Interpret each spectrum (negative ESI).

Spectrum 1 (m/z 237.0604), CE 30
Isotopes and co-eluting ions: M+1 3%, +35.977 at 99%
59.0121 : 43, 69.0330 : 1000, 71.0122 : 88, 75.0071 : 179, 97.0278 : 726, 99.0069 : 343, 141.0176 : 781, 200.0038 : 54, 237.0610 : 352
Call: Ion formula C8H13O8-; adduct and structure open. Elutes at 6.3 min.
Peak formulas, by exact mass: 59.0121 = C2H3O2-; 69.0330 = C4H5O-; 71.0122 = C3H3O2-; 75.0071 = C2H3O3-; 97.0278 = C5H5O2-; 99.0069 = C4H3O3-; 141.0176 = C6H5O4-; 237.0610 = C8H13O8- (precursor)

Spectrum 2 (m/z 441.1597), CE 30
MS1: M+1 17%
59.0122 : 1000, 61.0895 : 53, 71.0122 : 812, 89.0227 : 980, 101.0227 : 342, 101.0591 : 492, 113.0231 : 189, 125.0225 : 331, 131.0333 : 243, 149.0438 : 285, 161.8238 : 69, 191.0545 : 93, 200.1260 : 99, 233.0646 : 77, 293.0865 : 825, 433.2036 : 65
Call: C17H29O13-; most likely C16H28O11 as [M+HCOO]-. No structure assigned. Likely class: Fatty Acyls. Elutes at 5.9 min.
Structure candidates for C16H28O11 [M+HCOO]-, most likely first: CCC(C)C(=O)OC1OC(COC2OCC(O)C(O)C2O)C(O)C(O)C1O 0.21; CC(C)CC(=O)OC1OC(COC2OCC(O)C(O)C2O)C(O)C(O)C1O (in silico) 0.12; something else 0.67
Peak formulas, by exact mass: 59.0122 = C2H3O2-; 71.0122 = C3H3O2-; 89.0227 = C3H5O3-; 101.0227 = C4H5O3-; 101.0591 = C5H9O2-; 113.0231 = C5H5O3-; 125.0225 = C6H5O3-; 131.0333 = C5H7O4-; 149.0438 = C5H9O5-; 191.0545 = C7H11O6-; 233.0646 = C9H13O7-; 293.0865 = C11H17O9-

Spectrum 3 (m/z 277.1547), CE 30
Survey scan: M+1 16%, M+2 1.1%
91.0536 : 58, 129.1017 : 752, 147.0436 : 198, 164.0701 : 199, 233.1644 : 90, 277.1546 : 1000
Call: Ion formula C15H21N2O3-; adduct and structure open. Elutes at 6.3 min.
Peak formulas, by exact mass: 91.0536 = C7H7-; 129.1017 = C6H13N2O-; 147.0436 = C9H7O2-; 164.0701 = C9H10NO2-; 233.1644 = C14H21N2O-; 277.1546 = C15H21N2O3- (precursor)

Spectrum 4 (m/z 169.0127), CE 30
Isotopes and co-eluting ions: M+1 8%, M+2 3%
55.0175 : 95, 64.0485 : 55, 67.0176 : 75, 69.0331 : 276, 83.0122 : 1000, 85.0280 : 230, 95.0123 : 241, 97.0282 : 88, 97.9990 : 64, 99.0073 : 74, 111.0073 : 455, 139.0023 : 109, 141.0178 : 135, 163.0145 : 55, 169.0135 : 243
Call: Ion formula C7H5O5-; adduct and structure open. Elutes at 6.2 min.
Peak formulas, by exact mass: 55.0175 = C3H3O-; 67.0176 = C4H3O-; 69.0331 = C4H5O-; 83.0122 = C4H3O2-; 85.0280 = C4H5O2-; 95.0123 = C5H3O2-; 97.0282 = C5H5O2-; 99.0073 = C4H3O3-; 111.0073 = C5H3O3-; 141.0178 = C6H5O4-; 169.0135 = C7H5O5- (precursor)

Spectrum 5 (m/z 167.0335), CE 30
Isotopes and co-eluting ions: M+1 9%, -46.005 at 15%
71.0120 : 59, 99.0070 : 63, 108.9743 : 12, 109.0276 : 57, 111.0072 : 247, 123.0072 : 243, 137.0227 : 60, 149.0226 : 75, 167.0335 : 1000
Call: Ion formula C8H7O4-; adduct and structure open. Elutes at 5.8 min.
Peak formulas, by exact mass: 71.0120 = C3H3O2-; 99.0070 = C4H3O3-; 109.0276 = C6H5O2-; 111.0072 = C5H3O3-; 137.0227 = C7H5O3-; 149.0226 = C8H5O3-; 167.0335 = C8H7O4- (precursor)

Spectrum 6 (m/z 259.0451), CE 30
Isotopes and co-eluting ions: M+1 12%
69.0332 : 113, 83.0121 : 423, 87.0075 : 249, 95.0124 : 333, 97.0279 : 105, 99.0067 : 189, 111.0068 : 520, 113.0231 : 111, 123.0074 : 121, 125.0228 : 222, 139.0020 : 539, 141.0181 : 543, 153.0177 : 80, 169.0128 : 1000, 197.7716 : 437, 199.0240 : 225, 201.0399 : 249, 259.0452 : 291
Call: Ion formula C10H11O8-; adduct and structure open. Elutes at 6.2 min.
Peak formulas, by exact mass: 69.0332 = C4H5O-; 83.0121 = C4H3O2-; 87.0075 = C3H3O3-; 95.0124 = C5H3O2-; 97.0279 = C5H5O2-; 99.0067 = C4H3O3-; 111.0068 = C5H3O3-; 113.0231 = C5H5O3-; 125.0228 = C6H5O3-; 141.0181 = C6H5O4-; 153.0177 = C7H5O4-; 169.0128 = C7H5O5-; 199.0240 = C8H7O6-; 201.0399 = C8H9O6-; 259.0452 = C10H11O8- (precursor)

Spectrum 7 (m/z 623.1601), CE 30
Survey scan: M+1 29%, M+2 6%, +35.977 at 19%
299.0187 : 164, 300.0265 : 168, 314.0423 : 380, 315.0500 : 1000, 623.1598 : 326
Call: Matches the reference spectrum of isorhamnetin-3-O-rutinoside. Formula C28H32O16, ion [M-H]-, structure COc1cc(-c2oc3cc(O)cc(O)c3c(=O)c2OC2OC(COC3OC(C)C(O)C(O)C3O)C(O)C(O)C2O)ccc1O. Could also be COc1cc(-c2oc3cc(O)cc(O)c3c(=O)c2OCC2OC(OC3OC(C)C(O)C(O)C3O)C(O)C(O)C2O)ccc1O. Elutes at 6.2 min.

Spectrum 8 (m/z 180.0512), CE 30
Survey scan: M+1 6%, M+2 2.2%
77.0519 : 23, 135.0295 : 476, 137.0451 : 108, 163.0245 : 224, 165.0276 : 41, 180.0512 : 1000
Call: C6H6N5O2-; most likely C6H7N5O2 as [M-H]-. No structure assigned. Elutes at 6.1 min.
Structure candidates for C6H7N5O2 [M-H]-, most likely first: 2-imino-7-methyl-3H-purine-6,8-diol, Cn1c(=O)[nH]c2[nH]c(N)nc(=O)c21 0.22; 2-amino-9-methyl-1,7-dihydropurine-6,8-dione, Cn1c(=O)[nH]c2c(=O)[nH]c(N)nc21 0.19; 2-amino-3-methyl-7,9-dihydropurine-6,8-dione, Cn1c(N)nc(=O)c2[nH]c(=O)[nH]c21 0.08; Cn1c(=O)[nH]c2c(N)[nH]c(=O)nc21 0.08; 2-amino-4a,5,7,8-tetrahydropteridine-4,6-dione, NC1=NC(=O)C2NC(=O)CNC2=N1 0.04; something else 0.39
Peak formulas, by exact mass: 135.0295 = C5H3N4O-; 137.0451 = C5H5N4O-; 180.0512 = C6H6N5O2- (precursor)

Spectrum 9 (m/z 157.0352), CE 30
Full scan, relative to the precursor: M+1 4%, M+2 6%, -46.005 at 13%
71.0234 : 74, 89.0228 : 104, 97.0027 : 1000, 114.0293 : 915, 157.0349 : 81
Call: Allantoin, C4H6N4O3, [M-H]-, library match (level 2). SMILES NC(=O)NC1NC(=O)NC1=O The spectrum does not separate it from allantonin (NC(=O)Nc1[nH]c(=O)[nH]c1O). Elutes at 5.8 min.
Peak formulas, by exact mass: 71.0234 = C2H3N2O-; 97.0027 = C3HN2O2-; 114.0293 = C3H4N3O2-; 157.0349 = C4H5N4O3- (precursor)

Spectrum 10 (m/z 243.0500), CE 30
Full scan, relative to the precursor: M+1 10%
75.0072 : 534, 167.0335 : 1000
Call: Ion formula C10H11O7-; adduct and structure open. Elutes at 5.9 min.
Peak formulas, by exact mass: 75.0072 = C2H3O3-; 167.0335 = C8H7O4-

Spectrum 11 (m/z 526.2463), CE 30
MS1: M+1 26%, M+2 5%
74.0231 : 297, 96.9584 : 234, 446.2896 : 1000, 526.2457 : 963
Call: C26H40NO8S-; most likely C26H41NO8S as [M-H]-. No structure assigned. Elutes at 6.0 min.
Structure candidates for C26H41NO8S [M-H]-, most likely first: CC(CCC(=O)NCC(=O)O)C1CCC2C3C(=O)CC4CC(OS(=O)(=O)O)CCC4(C)C3CCC12C (in silico) 0.11; something else 0.89
Peak formulas, by exact mass: 74.0231 = C2H4NO2-; 96.9584 = HO4S-; 446.2896 = C26H40NO5-; 526.2457 = C26H40NO8S- (precursor)

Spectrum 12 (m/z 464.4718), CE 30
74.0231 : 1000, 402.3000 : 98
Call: No annotation. Elutes at 6.3 min.

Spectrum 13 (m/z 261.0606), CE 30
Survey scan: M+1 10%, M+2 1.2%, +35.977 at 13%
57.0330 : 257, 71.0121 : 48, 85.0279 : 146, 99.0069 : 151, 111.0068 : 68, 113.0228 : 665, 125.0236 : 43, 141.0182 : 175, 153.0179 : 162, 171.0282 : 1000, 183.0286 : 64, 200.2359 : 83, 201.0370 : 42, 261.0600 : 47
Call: C10H13O8-; most likely C10H14O8 as [M-H]-. No structure assigned. Elutes at 5.9 min.
Peak formulas, by exact mass: 57.0330 = C3H5O-; 71.0121 = C3H3O2-; 85.0279 = C4H5O2-; 99.0069 = C4H3O3-; 111.0068 = C5H3O3-; 113.0228 = C5H5O3-; 125.0236 = C6H5O3-; 141.0182 = C6H5O4-; 153.0179 = C7H5O4-; 171.0282 = C7H7O5-; 183.0286 = C8H7O5-; 201.0370 = C8H9O6-; 261.0600 = C10H13O8- (precursor)

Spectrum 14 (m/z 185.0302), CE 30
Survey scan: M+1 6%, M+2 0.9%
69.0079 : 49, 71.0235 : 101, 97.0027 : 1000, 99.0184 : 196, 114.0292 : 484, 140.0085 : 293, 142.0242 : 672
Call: Ion formula probably C5H5N4O4-. Elutes at 6.0 min.
Peak formulas, by exact mass: 69.0079 = C2HN2O-; 71.0235 = C2H3N2O-; 97.0027 = C3HN2O2-; 99.0184 = C3H3N2O2-; 114.0292 = C3H4N3O2-; 140.0085 = C4H2N3O3-; 142.0242 = C4H4N3O3-

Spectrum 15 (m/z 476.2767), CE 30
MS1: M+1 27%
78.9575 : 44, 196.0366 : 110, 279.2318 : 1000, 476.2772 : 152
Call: LPE 18:2, C23H44NO7P, [M-H]-; lysophosphatidylethanolamine by its class-specific fragments. Elutes at 5.9 min.
Peak formulas, by exact mass: 78.9575 = O3P-; 279.2318 = C18H31O2-; 476.2772 = C23H43NO7P- (precursor)

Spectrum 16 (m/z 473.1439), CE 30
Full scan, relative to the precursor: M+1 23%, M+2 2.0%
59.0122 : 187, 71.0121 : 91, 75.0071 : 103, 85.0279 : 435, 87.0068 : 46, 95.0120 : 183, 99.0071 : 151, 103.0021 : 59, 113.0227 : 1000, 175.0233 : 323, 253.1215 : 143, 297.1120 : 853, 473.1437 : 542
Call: Ion formula C24H25O10-; adduct and structure open. Elutes at 6.1 min.
Peak formulas, by exact mass: 59.0122 = C2H3O2-; 71.0121 = C3H3O2-; 75.0071 = C2H3O3-; 85.0279 = C4H5O2-; 87.0068 = C3H3O3-; 95.0120 = C5H3O2-; 99.0071 = C4H3O3-; 103.0021 = C3H3O4-; 113.0227 = C5H5O3-; 175.0233 = C6H7O6-; 253.1215 = C17H17O2-; 297.1120 = C18H17O4-; 473.1437 = C24H25O10- (precursor)

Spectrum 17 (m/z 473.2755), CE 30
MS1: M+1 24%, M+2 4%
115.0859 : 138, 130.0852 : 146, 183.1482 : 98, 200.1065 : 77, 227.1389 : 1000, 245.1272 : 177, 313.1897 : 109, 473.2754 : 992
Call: C25H37N4O5-; most likely C25H38N4O5 as [M-H]-. No structure assigned. Elutes at 5.8 min.
Structure candidates for C25H38N4O5 [M-H]-, most likely first: CC(C)CC(NC(=O)C1CCCN1C(=O)C(Cc1ccccc1)NC(=O)C(N)C(C)C)C(=O)O (in silico) 0.10; CCC(C)C(NC(=O)C1CCCN1C(=O)C(Cc1ccccc1)NC(=O)C(N)C(C)C)C(=O)O (in silico) 0.09; something else 0.81
Peak formulas, by exact mass: 115.0859 = C5H11N2O-; 130.0852 = C6H12NO2-; 183.1482 = C10H19N2O-; 200.1065 = C13H14NO-; 227.1389 = C11H19N2O3-; 245.1272 = C14H17N2O2-; 473.2754 = C25H37N4O5- (precursor)

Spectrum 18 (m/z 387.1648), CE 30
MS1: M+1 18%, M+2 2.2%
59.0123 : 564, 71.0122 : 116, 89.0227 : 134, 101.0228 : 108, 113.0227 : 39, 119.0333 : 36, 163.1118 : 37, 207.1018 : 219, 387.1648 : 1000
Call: C18H27O9-; most likely C18H28O9 as [M-H]-. No structure assigned. Elutes at 5.7 min.
Structure candidates for C18H28O9 [M-H]-, most likely first: 12:4+3O fatty acyl hexoside, O=C(O)CC1CCC(=O)C1CC=CCCOC1OC(CO)C(O)C(O)C1O 0.30; CC=CC(CC1C(=O)CCC1CC(=O)O)OC1OC(CO)C(O)C(O)C1O 0.07; beta-Glucopyranosyl-11-hydroxyjasmonic acid, CC(C=CCC1C(=O)CCC1CC(=O)O)OC1OC(CO)C(O)C(O)C1O 0.05; O=C(O)CC1CCC(=O)C1CC=CCCOC1C(CO)OC(O)C(O)C1O 0.04; CCC=CCC1C(=O)CC(OC2OC(CO)C(O)C(O)C2O)C1CC(=O)O 0.04; something else 0.50
Peak formulas, by exact mass: 59.0123 = C2H3O2-; 71.0122 = C3H3O2-; 89.0227 = C3H5O3-; 101.0228 = C4H5O3-; 113.0227 = C5H5O3-; 119.0333 = C4H7O4-; 163.1118 = C11H15O-; 207.1018 = C12H15O3-; 387.1648 = C18H27O9- (precursor)

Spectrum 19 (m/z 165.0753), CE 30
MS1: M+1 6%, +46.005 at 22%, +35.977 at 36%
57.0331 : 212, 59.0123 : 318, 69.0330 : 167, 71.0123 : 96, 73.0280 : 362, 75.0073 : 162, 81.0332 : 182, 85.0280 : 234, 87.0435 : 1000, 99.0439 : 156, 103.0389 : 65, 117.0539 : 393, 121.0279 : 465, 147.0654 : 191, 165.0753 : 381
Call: C6H13O5-; most likely C6H14O5 as [M-H]-. No structure assigned. Elutes at 6.4 min.
Structure candidates for C6H14O5 [M-H]-, most likely first: 2,3-bis(hydroxymethyl)butane-1,2,4-triol, OCC(CO)C(O)(CO)CO 0.07; 2-(hydroxymethyl)pentane-1,2,4,5-tetrol, OCC(O)CC(O)(CO)CO 0.03; something else 0.90
Peak formulas, by exact mass: 57.0331 = C3H5O-; 59.0123 = C2H3O2-; 69.0330 = C4H5O-; 71.0123 = C3H3O2-; 73.0280 = C3H5O2-; 75.0073 = C2H3O3-; 81.0332 = C5H5O-; 85.0280 = C4H5O2-; 87.0435 = C4H7O2-; 99.0439 = C5H7O2-; 103.0389 = C4H7O3-; 117.0539 = C5H9O3-; 147.0654 = C6H11O4-; 165.0753 = C6H13O5- (precursor)

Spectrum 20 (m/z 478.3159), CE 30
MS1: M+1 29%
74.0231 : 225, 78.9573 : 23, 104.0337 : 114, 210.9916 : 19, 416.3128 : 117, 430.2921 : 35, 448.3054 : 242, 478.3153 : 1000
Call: C27H44NO6-; most likely C27H45NO6 as [M-H]-. No structure assigned. Likely class: Steroids and steroid derivatives. Elutes at 5.8 min.
Peak formulas, by exact mass: 74.0231 = C2H4NO2-; 104.0337 = C3H6NO3-; 416.3128 = C26H42NO3-; 430.2921 = C26H40NO4-; 448.3054 = C26H42NO5-; 478.3153 = C27H44NO6- (precursor)

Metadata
Organism or sample type: Homo sapiens
Mass spectrometer: Thermo Q Exactive Plus Orbitrap
Preparation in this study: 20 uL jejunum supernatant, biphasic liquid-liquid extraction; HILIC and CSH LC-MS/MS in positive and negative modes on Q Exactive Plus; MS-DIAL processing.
This injection: method: HILIC, negative mode; time: time point 7; material: jejunum lumen supernatant; factor: Time point 7
Project: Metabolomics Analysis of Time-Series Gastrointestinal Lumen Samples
